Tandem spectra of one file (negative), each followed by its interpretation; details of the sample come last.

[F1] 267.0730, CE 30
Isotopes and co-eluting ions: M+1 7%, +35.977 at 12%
(150.0182,5);(150.0417,4);(151.0259,65) (C5H3N4O2- (loss of C5H8O3));(177.0416,9) (C7H5N4O2- (loss of C3H6O3));(220.9856,3);(221.9804,4)
(267.0723,100) (C10H11N4O5- precursor)
C10H11N4O5-; most likely C10H12N4O5 as [M-H]-. No structure assigned. Class: Purine nucleosides. Confidence 0.98. Elutes at 1.2 min.
Chance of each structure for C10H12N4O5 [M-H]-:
  0.14 O=c1[nH]c(=O)c2ncn(C3CC(O)C(CO)O3)c2[nH]1
  0.11 xanthosine, O=c1nc(O)c2c(ncn2C2CC(O)C(CO)O2)[nH]1
  0.04 O=c1[nH]c2ncn(C3CC(O)C(CO)O3)c(=O)c2[nH]1
  0.71 none of these

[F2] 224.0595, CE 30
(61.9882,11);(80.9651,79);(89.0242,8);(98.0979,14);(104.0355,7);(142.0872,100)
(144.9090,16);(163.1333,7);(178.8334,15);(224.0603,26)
Unknown. Elutes at 1.4 min.

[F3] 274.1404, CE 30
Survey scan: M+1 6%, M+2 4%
(101.9406,36);(116.0718,52) (C5H10NO2- (loss of C6H10N2O3));(145.9306,39);(184.0268,62);(186.1237,27) (C8H16N3O2- (loss of C3H4O3));(228.0175,23)
(230.1145,100) (C9H16N3O4- (loss of C2H4O));(244.1293,25) (C10H18N3O4- (loss of CH2O));(246.0271,22);(274.1403,22) (C11H20N3O5- precursor)
C11H20N3O5-; most likely C11H21N3O5 as [M-H]-. No structure assigned. Confidence 0.99. Elutes at 1.2 min.

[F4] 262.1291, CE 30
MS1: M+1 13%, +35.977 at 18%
(101.0243,18) (C4H5O3- (loss of C7H15NO3));(130.0871,100) (C6H12NO2- (loss of C5H8O4));(172.0968,3);(202.1078,2)
C11H20NO6-; most likely C11H21NO6 as [M-H]-. No structure assigned. Class: Carboxylic acids and derivatives. Confidence 0.99. Elutes at 1.2 min.
Chance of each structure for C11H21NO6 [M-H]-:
  0.17 CC(C)CC(NCC(=O)C(O)C(O)CO)C(=O)O
  0.05 CCC(C)C(NCC(=O)C(O)C(O)CO)C(=O)O
  0.78 none of these

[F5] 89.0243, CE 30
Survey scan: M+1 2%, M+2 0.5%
(41.0033,1) (C2HO- (loss of CH4O2));(43.0189,14) (C2H3O- (loss of CH2O2));(59.0137,2) (C2H3O2- (loss of CH2O));(60.9930,4) (CHO3- (loss of C2H4));(71.0136,1) (C3H3O2- (loss of H2O));(89.0242,100) (C3H5O3- precursor)
Ion formula C3H5O3-; adduct and structure open. Possibly formed in the source. Confidence 1.00. Elutes at 1.4 min.

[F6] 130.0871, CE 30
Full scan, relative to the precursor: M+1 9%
(59.0137,1);(73.0294,1) (C3H5O2- (loss of C3H7N));(85.0294,1) (C4H5O2- (loss of C2H7N));(86.0610,1);(87.0450,1) (C4H7O2- (loss of C2H5N));(88.0402,21) (C3H6NO2- (loss of C3H6))
(101.0242,1);(113.0243,1);(113.0355,1);(130.0871,100) (C6H12NO2- precursor)
Ion formula C6H12NO2-; adduct and structure open. Class: Carboxylic acids and derivatives. Possibly formed in the source. Confidence 1.00. Elutes at 1.2 min.

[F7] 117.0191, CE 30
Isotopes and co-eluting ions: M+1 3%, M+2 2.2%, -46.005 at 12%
(59.0137,4) (C2H3O2- (loss of C2H2O2));(71.0501,4);(73.0294,100) (C3H5O2- (loss of CO2));(74.0246,8);(99.0088,11) (C4H3O3- (loss of H2O));(117.0191,82) (C4H5O4- precursor)
Ion formula C4H5O4-; adduct and structure open. Confidence 1.00. Elutes at 1.4 min.

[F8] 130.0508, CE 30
(44.0142,3);(59.0138,3);(85.0294,7) (C4H5O2- (loss of CH3NO));(86.0608,3);(87.0449,6) (C4H7O2- (loss of HNCO));(88.0403,100) (C3H6NO2- (loss of C2H2O))
(101.0242,3);(113.0242,4) (C5H5O3- (loss of NH3));(130.0509,35) (C5H8NO3- precursor)
C5H8NO3-; most likely C5H9NO3 as [M-H]-. No structure assigned. Class: Carboxylic acids and derivatives. Confidence 0.95. Elutes at 1.3 min.
Chance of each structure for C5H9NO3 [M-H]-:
  0.49 N-acetylalanine, CC(=O)NC(C)C(=O)O
  0.17 N-Acetyl-beta-alanine, CC(=O)NCCC(=O)O
  0.34 none of these

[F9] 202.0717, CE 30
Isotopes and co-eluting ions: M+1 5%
(116.0717,27) (C5H10NO2- (loss of C3H2O3));(138.8713,16);(140.0715,28) (C7H10NO2- (loss of CH2O3));(142.0507,58) (C6H8NO3- (loss of C2H4O2));(157.9916,36);(158.0831,13)
(158.9749,16);(160.0614,54) (C6H10NO4- (loss of C2H2O));(164.8359,16);(202.0719,100) (C8H12NO5- precursor)
Ion formula C8H12NO5-; adduct and structure open. Class: Carboxylic acids and derivatives. Confidence 1.00. Elutes at 1.3 min.

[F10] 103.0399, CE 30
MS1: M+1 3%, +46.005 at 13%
(44.9981,2);(57.0345,13) (C3H5O- (loss of CH2O2));(58.9589,8);(59.0137,100) (C2H3O2- (loss of C2H4O));(73.0293,2);(74.0245,6)
(103.0399,90) (C4H7O3- precursor)
Ion formula C4H7O3-; adduct and structure open. Confidence 1.00. Elutes at 1.3 min.

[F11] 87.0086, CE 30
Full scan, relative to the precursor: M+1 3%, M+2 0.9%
(41.0032,2) (C2HO- (loss of CH2O2));(41.9984,1);(43.0188,8) (C2H3O- (loss of CO2));(87.0086,100) (C3H3O3- precursor)
Ion formula C3H3O3-; adduct and structure open. Confidence 1.00. Elutes at 1.4 min.

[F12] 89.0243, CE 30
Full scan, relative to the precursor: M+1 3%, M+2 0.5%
(41.0033,1) (C2HO- (loss of CH4O2));(43.0189,15) (C2H3O- (loss of CH2O2));(59.0138,2) (C2H3O2- (loss of CH2O));(60.9930,5) (CHO3- (loss of C2H4));(71.0137,1) (C3H3O2- (loss of H2O));(87.0086,1)
(89.0243,100) (C3H5O3- precursor)
Ion formula C3H5O3-; adduct and structure open. Possibly formed in the source. Confidence 1.00. Elutes at 1.2 min.

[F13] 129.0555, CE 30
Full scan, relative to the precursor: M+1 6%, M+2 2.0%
(57.0346,26) (C3H5O- (loss of C3H4O2));(59.0138,19) (C2H3O2- (loss of C4H6O));(73.0293,53) (C3H5O2- (loss of C3H4O));(85.0295,68) (C4H5O2- (loss of C2H4O));(85.0661,45) (C5H9O- (loss of CO2));(87.0450,100) (C4H7O2- (loss of C2H2O))
(88.0405,57);(101.0243,25) (C4H5O3- (loss of C2H4));(113.0244,58) (C5H5O3- (loss of CH4));(114.0198,26)
Ion formula C6H9O3-; adduct and structure open. Possibly formed in the source. Confidence 0.96. Elutes at 1.3 min.

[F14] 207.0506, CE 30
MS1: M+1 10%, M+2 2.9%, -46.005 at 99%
(59.0139,18) (C2H3O2- (loss of C5H8O5));(73.0294,34) (C3H5O2- (loss of C4H6O5));(80.9650,46);(101.9408,15);(126.9526,7);(133.0509,15) (C5H9O4- (loss of C2H2O3))
(145.9305,7);(161.0452,100) (C6H9O5- (loss of CH2O2));(162.9253,14);(162.9835,11)
Ion formula C7H11O7-; adduct and structure open. Confidence 0.99. Elutes at 1.2 min.

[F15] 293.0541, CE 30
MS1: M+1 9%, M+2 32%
(61.9882,42);(124.0400,13) (C6H6NO2- (loss of C4H8ClNO4));(125.0356,27) (C5H5N2O2- (loss of C5H9ClO4));(125.8735,11);(127.8700,29);(162.8387,14)
(167.0461,10) (C7H7N2O3- (loss of C3H7ClO3));(257.0773,100) (C10H13N2O6- (loss of HCl))
Ion formula C10H14ClN2O6-; adduct and structure open. Class: Pyrimidine nucleosides. Confidence 1.00. Elutes at 1.3 min.

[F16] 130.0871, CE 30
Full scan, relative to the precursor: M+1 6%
(59.0138,1);(73.0294,1) (C3H5O2- (loss of C3H7N));(85.0294,2) (C4H5O2- (loss of C2H7N));(86.0611,1);(87.0450,2) (C4H7O2- (loss of C2H5N));(88.0402,25) (C3H6NO2- (loss of C3H6))
(101.0242,1);(103.0034,1);(113.0242,1);(130.0870,100) (C6H12NO2- precursor)
Ion formula C6H12NO2-; adduct and structure open. Class: Carboxylic acids and derivatives. Possibly formed in the source. Confidence 1.00. Elutes at 1.3 min.

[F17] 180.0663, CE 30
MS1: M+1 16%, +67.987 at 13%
(59.0141,3);(72.0091,8) (C2H2NO2- (loss of C7H8O));(92.9197,8);(93.0344,9) (C6H5O- (loss of C3H5NO2));(119.0502,16) (C8H7O- (loss of CH3NO2));(136.0773,3) (C8H10NO- (loss of CO2))
(136.9098,8);(138.0306,6);(163.0397,48) (C9H7O3- (loss of NH3));(180.0665,100) (C9H10NO3- precursor)
Level 3: C9H11NO3 | [M-H]- | Tyrosine or isomer | c1cc(O)ccc1CC(N)C(=O)O. Compound class: Organic acids and derivatives > Carboxylic acids and derivatives. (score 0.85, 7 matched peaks). Elutes at 1.2 min.

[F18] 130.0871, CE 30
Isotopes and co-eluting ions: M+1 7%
(59.0138,1) (C2H3O2- (loss of C4H9N));(73.0294,2) (C3H5O2- (loss of C3H7N));(85.0294,3) (C4H5O2- (loss of C2H7N));(85.0657,1) (C5H9O- (loss of CH3NO));(87.0450,3) (C4H7O2- (loss of C2H5N));(88.0402,22) (C3H6NO2- (loss of C3H6))
(101.0243,1);(103.0033,1);(113.0242,1);(130.0870,100) (C6H12NO2- precursor)
C6H12NO2-; most likely C6H13NO2 as [M-H]-. No structure assigned. Class: Carboxylic acids and derivatives. Confidence 0.97. Elutes at 1.4 min.
Chance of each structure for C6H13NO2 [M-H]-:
  0.23 Leucine, CC(C)CC(N)C(=O)O
  0.06 2-(propan-2-ylamino)propanoic acid, CC(C)NC(C)C(=O)O
  0.04 Isoleucine, CCC(C)C(N)C(=O)O
  0.67 none of these

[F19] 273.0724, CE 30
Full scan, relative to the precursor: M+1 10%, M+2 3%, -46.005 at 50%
(83.0056,5);(98.0250,15) (C4H4NO2- (loss of C6H9NO5));(143.9359,5);(173.0932,13) (C7H13N2O3- (loss of C3O4));(184.0270,17);(184.0610,40) (C8H10NO4- (loss of C2H3NO3))
(227.0668,100) (C9H11N2O5- (loss of CH2O2));(227.9910,6);(228.0179,13);(246.0270,11)
Ion formula C10H13N2O7-; adduct and structure open. Confidence 1.00. Elutes at 1.3 min.

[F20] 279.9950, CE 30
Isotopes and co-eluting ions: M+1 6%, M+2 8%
(200.0018,100) (C7H6NO4S- (loss of CH4O2S));(201.0059,2);(279.9955,29) (C8H10NO6S2- precursor)
C8H10NO6S2-; most likely C8H11NO6S2 as [M-H]-. No structure assigned. Class: Benzene and substituted derivatives. Confidence 0.99. Elutes at 1.3 min.

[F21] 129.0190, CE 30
(44.9982,22) (CHO2- (loss of C4H4O2));(49.0635,3);(55.0189,3);(57.0342,6) (C3H5O- (loss of C2O3));(73.0294,5) (C3H5O2- (loss of C2O2));(80.9650,23)
(85.0293,100) (C4H5O2- (loss of CO2));(88.0402,27);(101.0244,17) (C4H5O3- (loss of CO));(129.0192,57) (C5H5O4- precursor)
C5H5O4-; most likely C5H6O4 as [M-H]-. No structure assigned. Confidence 0.93. Elutes at 1.2 min.
Chance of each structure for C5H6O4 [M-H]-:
  0.32 Citraconic acid, CC(=CC(=O)O)C(=O)O
  0.07 2-methyl-3,4-dioxobutanoic acid, CC(C(=O)O)C(=O)C=O
  0.04 O=C1CCC(C(=O)O)O1
  0.04 2,5-dioxopentanoic acid, O=CCCC(=O)C(=O)O
  0.53 none of these

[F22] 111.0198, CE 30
(41.9985,31) (CNO- (loss of C3H3NO));(78.9590,1);(79.9572,1);(111.0198,100) (C4H3N2O2- precursor)
C4H3N2O2-; most likely C4H4N2O2 as [M-H]-. No structure assigned. Confidence 0.97. Elutes at 1.2 min.
Chance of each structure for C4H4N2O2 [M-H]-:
  0.37 Uracil, O=c1cc[nH]c(=O)[nH]1
  0.05 2-methylideneimidazolidine-4,5-dione, C=C1NC(=O)C(=O)N1
  0.03 5-methylimidazole-2,4-dione, CC1=NC(=O)NC1=O
  0.03 pyrazine-2,5-diol, Oc1cnc(O)cn1
  0.52 none of these

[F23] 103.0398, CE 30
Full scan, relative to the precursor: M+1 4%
(59.0137,100) (C2H3O2- (loss of C2H4O));(73.0294,9) (C3H5O2- (loss of CH2O));(74.0248,3);(103.0399,57) (C4H7O3- precursor)
Ion formula C4H7O3-; adduct and structure open. Confidence 1.00. Elutes at 1.2 min.

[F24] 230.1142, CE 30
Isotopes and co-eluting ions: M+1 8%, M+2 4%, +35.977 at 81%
(87.0562,19) (C3H7N2O- (loss of C6H9NO3));(113.0355,21) (C4H5N2O2- (loss of C5H11NO2));(116.0715,67) (C5H10NO2- (loss of C4H6N2O2));(129.1031,44) (C6H13N2O- (loss of C3H3NO3));(167.0208,6);(186.0215,22)
(186.1244,66) (C8H16N3O2- (loss of CO2));(187.1084,19) (C8H15N2O3- (loss of HNCO));(213.0886,7) (C9H13N2O4- (loss of NH3));(230.1142,100) (C9H16N3O4- precursor)
Ion formula C9H16N3O4-; adduct and structure open. Class: Carboxylic acids and derivatives. Confidence 1.00. Elutes at 1.2 min.

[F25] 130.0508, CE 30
(73.0294,3);(85.0294,4) (C4H5O2- (loss of CH3NO));(86.0325,3);(87.0450,4);(88.0402,100) (C3H6NO2- (loss of C2H2O));(112.0401,2)
(113.0242,2);(130.0507,34) (C5H8NO3- precursor)
C5H8NO3-; most likely C5H9NO3 as [M-H]-. No structure assigned. Class: Carboxylic acids and derivatives. Confidence 0.95. Elutes at 1.2 min.
Chance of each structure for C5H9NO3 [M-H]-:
  0.49 N-acetylalanine, CC(=O)NC(C)C(=O)O
  0.17 N-Acetyl-beta-alanine, CC(=O)NCCC(=O)O
  0.34 none of these

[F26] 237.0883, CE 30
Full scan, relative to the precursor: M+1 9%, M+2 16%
(73.0407,34) (C2H5N2O- (loss of C9H8O3));(80.9650,8);(101.9407,3);(119.0498,10) (C8H7O- (loss of C3H6N2O3));(146.9328,4);(155.0712,4)
(163.0397,5) (C9H7O3- (loss of C2H6N2O));(180.0667,16) (C9H10NO3- (loss of C2H3NO));(193.0981,8) (C10H13N2O2- (loss of CO2));(237.0899,100) (C11H13N2O4- precursor)
C11H14N2O4, [M-H]-: Gly-Tyr or an isomer (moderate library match). NCC(O)=NC(Cc1ccc(O)cc1)C(=O)O. Class: Carboxylic acids and derivatives. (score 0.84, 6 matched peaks). Elutes at 1.3 min.

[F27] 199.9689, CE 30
(74.0069,44) (C2H4NS- (loss of CH2O5S));(80.9650,96) (HO3S- (loss of C3H5NO2S));(112.9375,17) (HO3S2- (loss of C3H5NO2));(120.0129,26) (C3H6NO2S- (loss of SO3));(120.0455,21);(136.0072,100) (C3H6NO3S- (loss of O2S))
(199.9688,71) (C3H6NO5S2- precursor)
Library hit: Cysteine-S-sulfate; C3H7NO5S2; [M-H]-; NC(CSS(=O)(=O)O)C(=O)O. A positional isomer or stereoisomer could give the same spectrum. (Carboxylic acids and derivatives). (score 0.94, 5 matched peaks). Elutes at 1.2 min.

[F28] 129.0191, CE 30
(44.9980,16) (CHO2- (loss of C4H4O2));(55.0190,5) (C3H3O- (loss of C2H2O3));(59.0137,4) (C2H3O2- (loss of C3H2O2));(73.0293,7) (C3H5O2- (loss of C2O2));(80.9653,9);(85.0294,100) (C4H5O2- (loss of CO2))
(88.0404,13);(101.0244,16) (C4H5O3- (loss of CO));(111.0087,5) (C5H3O3- (loss of H2O));(129.0192,63) (C5H5O4- precursor)
C5H5O4-; most likely C5H6O4 as [M-H]-. No structure assigned. Confidence 0.94. Elutes at 1.4 min.
Chance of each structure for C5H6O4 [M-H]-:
  0.33 Citraconic acid, CC(=CC(=O)O)C(=O)O
  0.07 2-methyl-3,4-dioxobutanoic acid, CC(C(=O)O)C(=O)C=O
  0.04 O=C1CCC(C(=O)O)O1
  0.04 2,5-dioxopentanoic acid, O=CCCC(=O)C(=O)O
  0.52 none of these

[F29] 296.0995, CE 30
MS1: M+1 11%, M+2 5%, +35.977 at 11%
(103.0404,1);(150.0418,46) (C5H4N5O- (loss of C6H10O4));(173.1012,1);(206.0677,4) (C8H8N5O2- (loss of C3H6O3));(264.0751,2);(271.9870,1)
(286.0265,1);(296.0995,100) (C11H14N5O5- precursor)
C11H14N5O5-; most likely C11H15N5O5 as [M-H]-. No structure assigned. Class: Purine nucleosides. Confidence 0.99. Elutes at 1.3 min.
Chance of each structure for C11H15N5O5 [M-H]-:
  0.30 2-O-Methylguanosine, COC1C(O)C(CO)OC1n1cnc2c(=O)[nH]c(N)nc21
  0.04 COC1C(CO)OC(N2CN=C3C(=O)N=C(N)N=C32)C1O
  0.66 none of these

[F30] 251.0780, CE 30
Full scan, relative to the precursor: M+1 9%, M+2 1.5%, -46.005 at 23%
(80.9651,2);(124.0074,2);(135.0310,62) (C5H3N4O- (loss of C5H8O3));(161.0464,5) (C7H5N4O- (loss of C3H6O3));(207.0777,3);(213.1242,2)
(251.0781,100) (C10H11N4O4- precursor)
Ion formula C10H11N4O4-; adduct and structure open. Class: Purine nucleosides. Confidence 1.00. Elutes at 1.2 min.

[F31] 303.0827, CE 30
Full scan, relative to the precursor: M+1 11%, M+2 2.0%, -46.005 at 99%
(124.0402,8) (C6H6NO2- (loss of C5H9NO6));(125.0355,23) (C5H5N2O2- from *n1cc(C)c(=O)[nH]c1=O);(132.0304,2);(167.0459,21) (C7H7N2O3- (loss of C4H8O5));(214.0716,5) (C9H12NO5- (loss of C2H3NO3));(257.0774,100) (C10H13N2O6- (loss of CH2O2))
(267.0675,3)
5-Methyluridine, C10H14N2O6, [M+HCOO]-, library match (level 2). SMILES Cc1cn(C2OC(CO)C(O)C2O)c(=O)[nH]c1=O. (Nucleosides, nucleotides, and analogues / Pyrimidine nucleosides). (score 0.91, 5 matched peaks). Elutes at 1.3 min.

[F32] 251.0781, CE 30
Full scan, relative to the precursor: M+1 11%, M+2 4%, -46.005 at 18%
(80.9650,5);(89.0240,1);(120.0121,2);(124.0072,5);(125.0608,2);(135.0310,61) (C5H3N4O- (loss of C5H8O3))
(161.0465,6) (C7H5N4O- (loss of C3H6O3));(190.0172,2);(213.1237,1);(251.0781,100) (C10H11N4O4- precursor)
Ion formula C10H11N4O4-; adduct and structure open. Class: Purine nucleosides. Confidence 1.00. Elutes at 1.2 min.

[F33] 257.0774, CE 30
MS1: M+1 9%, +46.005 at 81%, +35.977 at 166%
(98.0613,7) (C5H8NO- (loss of C5H5NO5));(124.0401,75) (C6H6NO2- (loss of C4H7NO4));(125.0353,56) (C5H5N2O2- from *n1cc(C)c(=O)[nH]c1=O);(142.0510,8) (C6H8NO3- (loss of C4H5NO3));(167.0461,100) (C7H7N2O3- (loss of C3H6O3));(214.0719,11) (C9H12NO5- (loss of HNCO))
(219.9818,10);(221.9805,13);(237.9922,6);(257.0773,75) (C10H13N2O6- precursor)
[M-H]-, C10H14N2O6, Cc1cn(C2OC(CO)C(O)C2O)c(=O)[nH]c1=O, 5-Methyluridine [level 2]. (Nucleosides, nucleotides, and analogues / Pyrimidine nucleosides). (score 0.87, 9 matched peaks). Elutes at 1.2 min.

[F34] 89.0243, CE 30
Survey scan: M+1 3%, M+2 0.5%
(41.0033,1) (C2HO- (loss of CH4O2));(43.0189,14) (C2H3O- (loss of CH2O2));(59.0137,2) (C2H3O2- (loss of CH2O));(60.9930,5) (CHO3- (loss of C2H4));(71.0136,1) (C3H3O2- (loss of H2O));(87.0088,1)
(89.0242,100) (C3H5O3- precursor)
Ion formula C3H5O3-; adduct and structure open. Possibly formed in the source. Confidence 1.00. Elutes at 1.3 min.

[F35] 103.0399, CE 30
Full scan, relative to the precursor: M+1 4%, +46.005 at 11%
(57.0345,4) (C3H5O- (loss of CH2O2));(58.9590,4);(59.0137,100) (C2H3O2- (loss of C2H4O));(73.0296,3);(74.0246,6);(103.0398,65) (C4H7O3- precursor)
Ion formula C4H7O3-; adduct and structure open. Confidence 1.00. Elutes at 1.2 min.

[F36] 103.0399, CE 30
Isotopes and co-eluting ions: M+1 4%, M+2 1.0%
(44.9981,1);(57.0345,32) (C3H5O- (loss of CH2O2));(58.9587,3);(59.0137,34) (C2H3O2- (loss of C2H4O));(73.0293,1);(74.0247,2)
(103.0398,100) (C4H7O3- precursor)
Ion formula C4H7O3-; adduct and structure open. Confidence 1.00. Elutes at 1.4 min.

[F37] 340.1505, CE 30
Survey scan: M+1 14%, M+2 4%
(82.0297,4);(96.9604,3);(114.0558,100) (C5H8NO2-);(128.0344,5) (C5H6NO3-);(162.0262,3);(181.0980,56) (C9H13N2O2- (loss of C6H9NO4))
(186.8559,6);(225.0876,90) (C10H13N2O4- (loss of C5H9NO2));(296.1604,6) (C14H22N3O4- (loss of CO2));(340.1520,7) (C15H22N3O6- precursor)
Ion formula C15H22N3O6-; adduct and structure open. Confidence 1.00. Elutes at 1.3 min.

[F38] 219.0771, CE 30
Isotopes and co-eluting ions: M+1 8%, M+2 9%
(80.9650,7);(131.0373,3);(132.0461,3);(146.0481,4);(157.0768,100) (C10H9N2- (loss of CH2O3));(175.0878,5) (C10H11N2O- (loss of CO2))
(201.0661,4) (C11H9N2O2- (loss of H2O));(219.0772,17) (C11H11N2O3- precursor)
C11H11N2O3-; most likely C11H12N2O3 as [M-H]-. No structure assigned. Confidence 0.98. Elutes at 1.3 min.
Chance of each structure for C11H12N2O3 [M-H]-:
  0.30 O=C(O)C1CC2(O)c3ccccc3NC2N1
  0.20 Oxindolylalanine, NC(CC1C(=O)Nc2ccccc21)C(=O)O
  0.06 O=C(O)C1CC2c3ccccc3NOC2N1
  0.44 none of these

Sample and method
Organism: Mus musculus
Acquired on: Thermo Orbitrap Exploris 120
Preparation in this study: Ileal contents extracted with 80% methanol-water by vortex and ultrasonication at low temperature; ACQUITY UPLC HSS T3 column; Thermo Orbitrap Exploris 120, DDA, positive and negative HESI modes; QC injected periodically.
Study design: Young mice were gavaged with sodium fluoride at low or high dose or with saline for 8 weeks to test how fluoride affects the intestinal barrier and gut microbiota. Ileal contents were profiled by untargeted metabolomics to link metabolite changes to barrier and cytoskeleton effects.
Sample: time: 8 weeks; dose: 0 mg/kg; material: ileal contents; treatment: saline control (gavage); extract: 80% methanol-water; strain: C57BL/6J
Title: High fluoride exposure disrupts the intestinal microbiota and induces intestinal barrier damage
